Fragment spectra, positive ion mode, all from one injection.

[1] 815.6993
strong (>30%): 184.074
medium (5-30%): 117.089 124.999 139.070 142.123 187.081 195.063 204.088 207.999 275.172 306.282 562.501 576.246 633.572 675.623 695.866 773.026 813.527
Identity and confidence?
[M+H]+ of SM 42:1;O2, C47H95N2O6P (rule-based lipid annotation). Sum composition; the individual chains are not resolved. Retention time: 6.9 min.
Peaks:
142.123 C8H16NO+
207.999 C5H7NO6P+
306.282 C20H36NO+
633.572 C36H78N2O4P+

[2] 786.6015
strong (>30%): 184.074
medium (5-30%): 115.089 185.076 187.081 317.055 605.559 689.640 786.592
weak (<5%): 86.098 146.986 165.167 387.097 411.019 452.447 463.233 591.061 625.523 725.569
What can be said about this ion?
The ion is C44H85NO8P+. Retention time: 8.0 min.
Peaks:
184.074 C5H15NO4P+
605.559 C36H78O4P+
625.523 C41H69O4+
786.592 C44H85NO8P+ (precursor)

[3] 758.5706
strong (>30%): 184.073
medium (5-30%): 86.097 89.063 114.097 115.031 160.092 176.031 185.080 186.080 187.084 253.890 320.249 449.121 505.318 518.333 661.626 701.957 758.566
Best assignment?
[M+H]+ of PC 34:2, C42H80NO8P (rule-based lipid annotation). Retention time: 6.9 min.
Peaks:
86.097 C5H12N+
176.031 C2H11NO6P+
184.073 C5H15NO4P+
185.080 C9H13O4+
758.566 C42H81NO8P+ (precursor)

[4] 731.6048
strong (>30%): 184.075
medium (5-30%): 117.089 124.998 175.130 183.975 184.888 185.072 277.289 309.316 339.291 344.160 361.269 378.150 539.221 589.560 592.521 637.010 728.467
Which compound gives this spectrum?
sphingomyelin; SM 36:1;O2; C41H83N2O6P; [M+H]+. Retention time: 8.1 min.
Peaks:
124.998 C4HN2O3+
184.075 C12H10NO+
277.289 C20H37+
309.316 C21H41O+
344.160 C16H27NO5P+

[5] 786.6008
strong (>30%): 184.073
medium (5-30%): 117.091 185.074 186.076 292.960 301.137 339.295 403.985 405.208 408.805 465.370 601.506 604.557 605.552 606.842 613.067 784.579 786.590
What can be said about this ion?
Best ion formula, uncertain: C44H85NO8P+. Retention time: 7.4 min.
Peaks:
117.091 C6H13O2+
184.073 C5H15NO4P+
465.370 C25H54O5P+
605.552 C39H73O4+

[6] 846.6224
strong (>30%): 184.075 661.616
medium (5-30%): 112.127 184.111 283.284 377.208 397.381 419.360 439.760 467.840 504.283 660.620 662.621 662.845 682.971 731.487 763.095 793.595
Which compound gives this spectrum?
Fragments are those of a phosphatidylserine. Mass fits PS 40:1, C46H88NO10P, as [M+H]+. Retention time: 8.9 min.
Peaks:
397.381 C29H49+
661.616 C43H81O4+
731.487 C39H72O10P+
793.595 C43H86O10P+ (loss of C3H3N)

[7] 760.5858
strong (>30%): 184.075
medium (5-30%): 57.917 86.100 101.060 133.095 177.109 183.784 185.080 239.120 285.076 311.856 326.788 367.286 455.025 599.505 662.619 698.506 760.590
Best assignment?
Level 3: PC 34:1 | C42H82NO8P | [M+H]+. Retention time: 7.1 min.
Peaks:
101.060 C5H9O2+
184.075 C12H10NO+
367.286 C22H39O4+
599.505 C39H67O4+
698.506 C39H73NO7P+ (loss of C3H10O)
760.590 C42H83NO8P+ (precursor)

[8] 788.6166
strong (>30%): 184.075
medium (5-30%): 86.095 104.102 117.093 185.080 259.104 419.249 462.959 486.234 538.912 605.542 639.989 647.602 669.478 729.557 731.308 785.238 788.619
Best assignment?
The ion is C44H87NO8P+. Retention time: 7.6 min.
Peaks:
184.075 C12H10NO+
647.602 C42H79O4+
788.619 C44H87NO8P+ (precursor)

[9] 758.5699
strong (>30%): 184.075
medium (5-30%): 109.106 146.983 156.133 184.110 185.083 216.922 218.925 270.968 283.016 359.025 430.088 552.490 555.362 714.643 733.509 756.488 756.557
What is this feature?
C42H81NO8P+; most likely C42H80NO8P as [M+H]+. No structure assigned. Class: Glycerophospholipids. Retention time: 12.1 min.
Peaks:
146.983 C4H4O4P+
184.110 C6H19NO3P+

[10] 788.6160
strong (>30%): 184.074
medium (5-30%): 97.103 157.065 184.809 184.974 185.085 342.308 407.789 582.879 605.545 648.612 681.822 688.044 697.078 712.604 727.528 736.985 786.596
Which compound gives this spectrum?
Fragments are those of a phosphatidylcholine. Mass fits PC 36:1, C44H86NO8P, as [M+H]+. Retention time: 6.9 min.
Peaks:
157.065 C11H9O+

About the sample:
MS platform: maXis
Run type: blank
Project: CF Strains ASM Media
